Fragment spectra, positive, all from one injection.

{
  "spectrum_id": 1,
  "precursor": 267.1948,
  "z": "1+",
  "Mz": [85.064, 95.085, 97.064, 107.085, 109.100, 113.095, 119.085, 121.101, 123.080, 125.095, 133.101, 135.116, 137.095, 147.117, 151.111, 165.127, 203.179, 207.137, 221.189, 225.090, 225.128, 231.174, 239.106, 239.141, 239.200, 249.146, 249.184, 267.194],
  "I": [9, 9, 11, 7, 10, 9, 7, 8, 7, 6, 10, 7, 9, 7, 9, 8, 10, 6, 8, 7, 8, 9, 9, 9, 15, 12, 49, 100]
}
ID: Ion formula C16H27O3+; adduct and structure open. RT 8.3 min.
Peak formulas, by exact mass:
267.194 C16H27O3+ precursor
249.184 C16H25O2+
239.200 C15H27O2+
231.174 C16H23O+
221.189 C15H25O+
207.137 C13H19O2+
203.179 C15H23+
165.127 C11H17O+
151.111 C10H15O+
147.117 C11H15+
137.095 C9H13O+
135.116 C10H15+
133.101 C10H13+
125.095 C8H13O+
123.080 C8H11O+
121.101 C9H13+
119.085 C9H11+
113.095 C7H13O+
109.100 C8H13+
107.085 C8H11+
97.064 C6H9O+
95.085 C7H11+
85.064 C5H9O+

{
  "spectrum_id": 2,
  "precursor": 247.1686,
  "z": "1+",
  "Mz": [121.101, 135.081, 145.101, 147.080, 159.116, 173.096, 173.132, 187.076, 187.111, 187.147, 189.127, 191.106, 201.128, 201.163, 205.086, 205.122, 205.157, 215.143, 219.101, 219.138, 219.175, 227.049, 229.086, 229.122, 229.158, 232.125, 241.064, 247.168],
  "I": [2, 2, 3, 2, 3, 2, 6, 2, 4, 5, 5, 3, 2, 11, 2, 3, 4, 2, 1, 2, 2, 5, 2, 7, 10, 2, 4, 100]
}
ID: Ion formula C16H23O2+; adduct and structure open. RT 8.3 min.
Peak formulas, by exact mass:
247.168 C16H23O2+ precursor
229.158 C16H21O+
219.138 C14H19O2+
215.143 C15H19O+
205.157 C14H21O+
205.122 C13H17O2+
201.163 C15H21+
191.106 C12H15O2+
189.127 C13H17O+
187.147 C14H19+
187.111 C13H15O+
173.132 C13H17+
173.096 C12H13O+
159.116 C12H15+
147.080 C10H11O+
145.101 C11H13+
135.081 C9H11O+
121.101 C9H13+

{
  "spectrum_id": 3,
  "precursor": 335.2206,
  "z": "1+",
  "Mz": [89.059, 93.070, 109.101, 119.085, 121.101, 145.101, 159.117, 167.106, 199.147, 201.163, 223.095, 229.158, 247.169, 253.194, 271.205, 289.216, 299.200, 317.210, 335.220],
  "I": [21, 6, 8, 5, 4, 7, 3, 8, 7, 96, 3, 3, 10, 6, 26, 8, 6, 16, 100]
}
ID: Ion formula C20H31O4+; adduct and structure open. RT 8.3 min.
Peak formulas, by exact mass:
335.220 C20H31O4+ precursor
317.210 C20H29O3+
299.200 C20H27O2+
289.216 C19H29O2+
271.205 C19H27O+
253.194 C19H25+
247.169 C16H23O2+
201.163 C15H21+
199.147 C15H19+
167.106 C10H15O2+
145.101 C11H13+
121.101 C9H13+
119.085 C9H11+
109.101 C8H13+
93.070 C7H9+

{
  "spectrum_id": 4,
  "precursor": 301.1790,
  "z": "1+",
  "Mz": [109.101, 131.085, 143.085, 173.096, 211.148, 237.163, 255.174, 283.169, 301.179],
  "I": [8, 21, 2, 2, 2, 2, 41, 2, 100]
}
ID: Ion formula C19H25O3+; adduct and structure open. Likely class: Prenol lipids. RT 8.4 min.
Peak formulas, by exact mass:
301.179 C19H25O3+ precursor
283.169 C19H23O2+
255.174 C18H23O+
237.163 C18H21+
211.148 C16H19+
173.096 C12H13O+
143.085 C11H11+
131.085 C10H11+
109.101 C8H13+

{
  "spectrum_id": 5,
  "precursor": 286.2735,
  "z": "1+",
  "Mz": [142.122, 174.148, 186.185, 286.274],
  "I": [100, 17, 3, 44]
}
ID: Ion formula C17H36NO2+; adduct and structure open. RT 8.5 min.
Peak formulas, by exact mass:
286.274 C17H36NO2+ precursor
174.148 C9H20NO2+
142.122 C8H16NO+

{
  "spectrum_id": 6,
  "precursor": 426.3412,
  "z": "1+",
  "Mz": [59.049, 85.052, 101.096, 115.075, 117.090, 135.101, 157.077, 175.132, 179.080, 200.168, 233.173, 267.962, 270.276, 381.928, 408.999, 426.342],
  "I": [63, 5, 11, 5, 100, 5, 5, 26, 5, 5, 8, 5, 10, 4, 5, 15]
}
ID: Ion C21H48NO7+, likely [M+NH4]+ of C21H44O7; structure open. RT 8.6 min.
Peak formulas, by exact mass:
426.342 C21H48NO7+ precursor
233.173 C12H25O4+
175.132 C9H19O3+
135.101 C6H15O3+
117.090 C6H13O2+
115.075 C6H11O2+
101.096 C6H13O+
59.049 C3H7O+
Ranked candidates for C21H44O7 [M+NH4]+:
0.10 CC(O)COC(C)COC(C)COC(C)COC(C)COC(C)COC(C)C (in silico)
0.05 CC(C)OC(C)COC(C)COC(C)COC(C)COC(C)COC(C)CO
0.85 none of these

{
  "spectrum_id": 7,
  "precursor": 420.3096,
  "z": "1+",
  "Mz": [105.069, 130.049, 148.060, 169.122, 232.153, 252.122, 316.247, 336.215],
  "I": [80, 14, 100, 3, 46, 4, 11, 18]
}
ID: Ion formula C25H42NO4+; adduct and structure open. Likely class: Carboxylic acids and derivatives. RT 8.7 min.
Peak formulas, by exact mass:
336.215 C19H30NO4+
316.247 C17H34NO4+
252.122 C13H18NO4+
232.153 C11H22NO4+
148.060 C5H10NO4+
130.049 C5H8NO3+
105.069 C8H9+

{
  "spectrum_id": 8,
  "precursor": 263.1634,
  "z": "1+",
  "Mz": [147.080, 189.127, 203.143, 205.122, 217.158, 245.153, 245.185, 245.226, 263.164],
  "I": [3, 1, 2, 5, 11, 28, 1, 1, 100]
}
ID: Ion formula C16H23O3+; adduct and structure open. RT 9.0 min.
Peak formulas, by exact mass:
263.164 C16H23O3+ precursor
245.153 C16H21O2+
217.158 C15H21O+
205.122 C13H17O2+
203.143 C14H19O+
189.127 C13H17O+
147.080 C10H11O+

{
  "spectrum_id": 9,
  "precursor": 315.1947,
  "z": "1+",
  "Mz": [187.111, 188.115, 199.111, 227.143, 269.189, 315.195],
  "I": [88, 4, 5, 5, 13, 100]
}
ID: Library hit: 1,4a-dimethyl-9-oxo-7-propan-2-yl-3,4,10,10a-tetrahydro-2H-phenanthrene-1-carboxylic acid; C20H26O3; [M+H]+; CC(C)c1ccc2c(c1)C(=O)CC1C(C)(C(=O)O)CCCC21C. Belongs to Prenol lipids. RT 9.1 min.
Peak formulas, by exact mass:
315.195 C20H27O3+ precursor
269.189 C19H25O+
227.143 C16H19O+
199.111 C14H15O+
187.111 C13H15O+

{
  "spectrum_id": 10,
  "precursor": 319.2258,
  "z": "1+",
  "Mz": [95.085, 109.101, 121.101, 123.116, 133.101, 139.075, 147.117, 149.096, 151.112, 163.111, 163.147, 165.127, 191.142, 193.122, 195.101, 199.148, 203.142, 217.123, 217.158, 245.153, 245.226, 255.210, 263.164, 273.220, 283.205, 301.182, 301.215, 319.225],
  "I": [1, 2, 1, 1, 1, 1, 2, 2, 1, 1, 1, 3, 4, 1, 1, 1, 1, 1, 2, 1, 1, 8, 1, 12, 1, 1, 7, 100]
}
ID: Ion C20H31O3+, likely [M+H]+ of C20H30O3; structure open. Likely class: Prenol lipids. RT 9.4 min.
Peak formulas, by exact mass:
319.225 C20H31O3+ precursor
301.215 C20H29O2+
283.205 C20H27O+
273.220 C19H29O+
263.164 C16H23O3+
255.210 C19H27+
245.226 C18H29+
245.153 C16H21O2+
217.158 C15H21O+
203.142 C14H19O+
199.148 C15H19+
195.101 C11H15O3+
193.122 C12H17O2+
191.142 C13H19O+
165.127 C11H17O+
163.147 C12H19+
163.111 C11H15O+
151.112 C10H15O+
149.096 C10H13O+
147.117 C11H15+
139.075 C8H11O2+
133.101 C10H13+
123.116 C9H15+
121.101 C9H13+
109.101 C8H13+
95.085 C7H11+

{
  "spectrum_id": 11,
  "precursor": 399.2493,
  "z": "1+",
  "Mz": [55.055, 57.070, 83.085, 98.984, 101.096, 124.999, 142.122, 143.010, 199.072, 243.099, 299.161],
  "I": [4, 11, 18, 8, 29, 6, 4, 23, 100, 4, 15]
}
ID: Putatively Tri(butoxyethyl)phosphate (C18H39O7P, [M+H]+): CCCCOCCOP(=O)(OCCOCCCC)OCCOCCCC. (Organic acids and derivatives > Organic phosphoric acids and derivatives). RT 9.6 min.
Peak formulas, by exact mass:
299.161 C12H28O6P+
243.099 C8H20O6P+
199.072 C6H16O5P+
143.010 C2H8O5P+
124.999 C2H6O4P+
101.096 C6H13O+
98.984 H4O4P+
83.085 C6H11+
57.070 C4H9+

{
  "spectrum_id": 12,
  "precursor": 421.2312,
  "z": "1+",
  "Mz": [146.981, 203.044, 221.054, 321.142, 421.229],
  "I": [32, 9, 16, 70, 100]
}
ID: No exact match. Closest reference: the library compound, CCCCOCCOP(=O)(OCCOCCCC)OCCOCCC(C)O ([M+Na]+ 437.2275), shifted by -15.9949 (-O). Likely C18H39O7P, observed as [M+Na]+. The formula is firmer than the structure. RT 9.6 min.
Peak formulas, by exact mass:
421.229 C18H39NaO7P+ precursor
321.142 C12H27NaO6P+
221.054 C6H15NaO5P+
203.044 C6H13NaO4P+
146.981 C2H5NaO4P+

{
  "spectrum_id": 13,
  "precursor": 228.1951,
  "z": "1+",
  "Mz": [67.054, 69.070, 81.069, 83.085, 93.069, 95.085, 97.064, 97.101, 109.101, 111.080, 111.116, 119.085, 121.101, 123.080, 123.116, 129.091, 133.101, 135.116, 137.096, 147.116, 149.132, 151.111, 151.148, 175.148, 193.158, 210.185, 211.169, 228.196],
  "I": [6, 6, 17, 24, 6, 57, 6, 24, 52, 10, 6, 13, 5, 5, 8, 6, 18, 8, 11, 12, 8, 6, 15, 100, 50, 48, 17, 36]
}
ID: Ion formula C13H26NO2+; adduct and structure open. Likely class: Fatty Acyls. RT 10.7 min.
Peak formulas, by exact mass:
228.196 C13H26NO2+ precursor
211.169 C13H23O2+
210.185 C13H24NO+
193.158 C13H21O+
175.148 C13H19+
151.148 C11H19+
151.111 C10H15O+
149.132 C11H17+
147.116 C11H15+
135.116 C10H15+
133.101 C10H13+
129.091 C7H13O2+
123.116 C9H15+
123.080 C8H11O+
121.101 C9H13+
119.085 C9H11+
111.116 C8H15+
111.080 C7H11O+
109.101 C8H13+
97.101 C7H13+
97.064 C6H9O+
95.085 C7H11+
93.069 C7H9+
83.085 C6H11+
81.069 C6H9+
69.070 C5H9+
67.054 C5H7+

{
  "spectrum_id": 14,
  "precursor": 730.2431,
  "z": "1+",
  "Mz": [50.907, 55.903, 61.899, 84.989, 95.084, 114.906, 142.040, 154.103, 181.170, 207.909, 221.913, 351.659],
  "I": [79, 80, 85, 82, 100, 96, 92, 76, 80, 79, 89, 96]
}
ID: Unknown. RT 11.3 min.

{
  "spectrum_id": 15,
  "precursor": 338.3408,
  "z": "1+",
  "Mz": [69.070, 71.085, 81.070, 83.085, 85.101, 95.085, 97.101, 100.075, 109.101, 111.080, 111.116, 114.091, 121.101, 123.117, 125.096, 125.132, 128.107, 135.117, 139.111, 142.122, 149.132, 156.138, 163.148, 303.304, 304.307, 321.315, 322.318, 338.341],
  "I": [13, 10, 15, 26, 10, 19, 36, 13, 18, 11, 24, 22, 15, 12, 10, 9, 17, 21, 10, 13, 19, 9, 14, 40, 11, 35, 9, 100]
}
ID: FA 22:1 amide, C22H43NO, [M+H]+ (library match). Compound class: fatty acid amide. RT 11.4 min.
Peak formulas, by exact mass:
338.341 C22H44NO+ precursor
321.315 C22H41O+
303.304 C22H39+
163.148 C12H19+
156.138 C9H18NO+
149.132 C11H17+
142.122 C8H16NO+
139.111 C9H15O+
135.117 C10H15+
128.107 C7H14NO+
125.132 C9H17+
125.096 C8H13O+
123.117 C9H15+
121.101 C9H13+
114.091 C6H12NO+
111.116 C8H15+
111.080 C7H11O+
109.101 C8H13+
100.075 C5H10NO+
97.101 C7H13+
95.085 C7H11+
85.101 C6H13+
83.085 C6H11+
81.070 C6H9+

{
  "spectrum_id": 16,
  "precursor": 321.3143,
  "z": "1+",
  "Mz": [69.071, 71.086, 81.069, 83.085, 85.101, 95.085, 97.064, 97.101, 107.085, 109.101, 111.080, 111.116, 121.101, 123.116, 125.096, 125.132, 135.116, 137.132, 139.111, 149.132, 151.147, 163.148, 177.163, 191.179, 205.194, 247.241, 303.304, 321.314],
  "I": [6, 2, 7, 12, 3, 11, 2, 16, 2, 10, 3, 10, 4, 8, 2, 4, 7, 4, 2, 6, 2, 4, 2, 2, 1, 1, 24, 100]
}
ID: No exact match. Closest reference: FA 18:1 ([M+H-H2O]+ 265.2526), shifted by +56.0626 (+C4H8). That gives C22H41O+. Suggests C4H8 more (longer chain). The link is tentative. Co-elutes with scan 15, which gives this ion as a fragment: possibly formed in the source. RT 11.4 min.
Peak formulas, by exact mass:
321.314 C22H41O+ precursor
303.304 C22H39+
247.241 C18H31+
205.194 C15H25+
191.179 C14H23+
177.163 C13H21+
163.148 C12H19+
151.147 C11H19+
149.132 C11H17+
139.111 C9H15O+
137.132 C10H17+
135.116 C10H15+
125.132 C9H17+
125.096 C8H13O+
123.116 C9H15+
121.101 C9H13+
111.116 C8H15+
111.080 C7H11O+
109.101 C8H13+
107.085 C8H11+
97.101 C7H13+
97.064 C6H9O+
95.085 C7H11+
85.101 C6H13+
83.085 C6H11+
81.069 C6H9+
71.086 C5H11+
69.071 C5H9+

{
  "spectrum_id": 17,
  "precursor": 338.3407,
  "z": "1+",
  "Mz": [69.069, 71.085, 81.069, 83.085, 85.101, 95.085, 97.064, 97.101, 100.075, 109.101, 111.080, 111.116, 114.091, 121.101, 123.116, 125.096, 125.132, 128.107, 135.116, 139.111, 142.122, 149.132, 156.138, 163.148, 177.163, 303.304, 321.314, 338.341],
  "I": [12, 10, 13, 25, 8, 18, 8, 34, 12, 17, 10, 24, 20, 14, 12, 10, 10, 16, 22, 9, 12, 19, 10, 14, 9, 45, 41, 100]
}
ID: FA 22:1 amide, C22H43NO, [M+H]+ (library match). Class: fatty acid amide. RT 11.4 min.
Peak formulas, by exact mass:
338.341 C22H44NO+ precursor
321.314 C22H41O+
303.304 C22H39+
177.163 C13H21+
163.148 C12H19+
156.138 C9H18NO+
149.132 C11H17+
142.122 C8H16NO+
139.111 C9H15O+
135.116 C10H15+
128.107 C7H14NO+
125.132 C9H17+
125.096 C8H13O+
123.116 C9H15+
121.101 C9H13+
114.091 C6H12NO+
111.116 C8H15+
111.080 C7H11O+
109.101 C8H13+
100.075 C5H10NO+
97.101 C7H13+
97.064 C6H9O+
95.085 C7H11+
85.101 C6H13+
83.085 C6H11+
81.069 C6H9+

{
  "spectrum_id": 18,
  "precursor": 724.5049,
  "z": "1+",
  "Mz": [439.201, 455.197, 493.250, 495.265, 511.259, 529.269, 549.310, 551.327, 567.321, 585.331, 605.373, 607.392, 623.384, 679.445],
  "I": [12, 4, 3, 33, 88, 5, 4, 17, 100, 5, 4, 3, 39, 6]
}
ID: No annotation. RT 12.1 min.

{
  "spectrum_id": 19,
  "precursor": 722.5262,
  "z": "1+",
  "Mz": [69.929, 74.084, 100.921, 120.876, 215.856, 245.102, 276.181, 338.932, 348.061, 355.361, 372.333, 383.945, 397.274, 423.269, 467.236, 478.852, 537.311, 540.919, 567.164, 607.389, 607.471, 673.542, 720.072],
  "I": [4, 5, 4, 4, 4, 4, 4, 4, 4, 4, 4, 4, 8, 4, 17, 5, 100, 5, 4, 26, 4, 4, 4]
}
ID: Unassigned. RT 12.5 min.

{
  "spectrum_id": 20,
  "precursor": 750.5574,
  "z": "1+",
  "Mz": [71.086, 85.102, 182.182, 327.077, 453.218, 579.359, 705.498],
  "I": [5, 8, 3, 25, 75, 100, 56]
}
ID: Not annotated. RT 12.8 min.

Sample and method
Source given for the study: environmental samples
Mass spectrometer: LTQ Orbitrap Elite
Study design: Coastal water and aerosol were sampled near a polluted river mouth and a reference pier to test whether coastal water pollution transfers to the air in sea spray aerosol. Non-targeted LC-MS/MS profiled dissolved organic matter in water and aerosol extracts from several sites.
This injection: method: LC-MS/MS positive mode, LTQ Orbitrap Elite; material: aerosol; setting: coastal air; site: Imperial Beach; latitude and longitude as deposited: 32.58 N, 117.13 W
Data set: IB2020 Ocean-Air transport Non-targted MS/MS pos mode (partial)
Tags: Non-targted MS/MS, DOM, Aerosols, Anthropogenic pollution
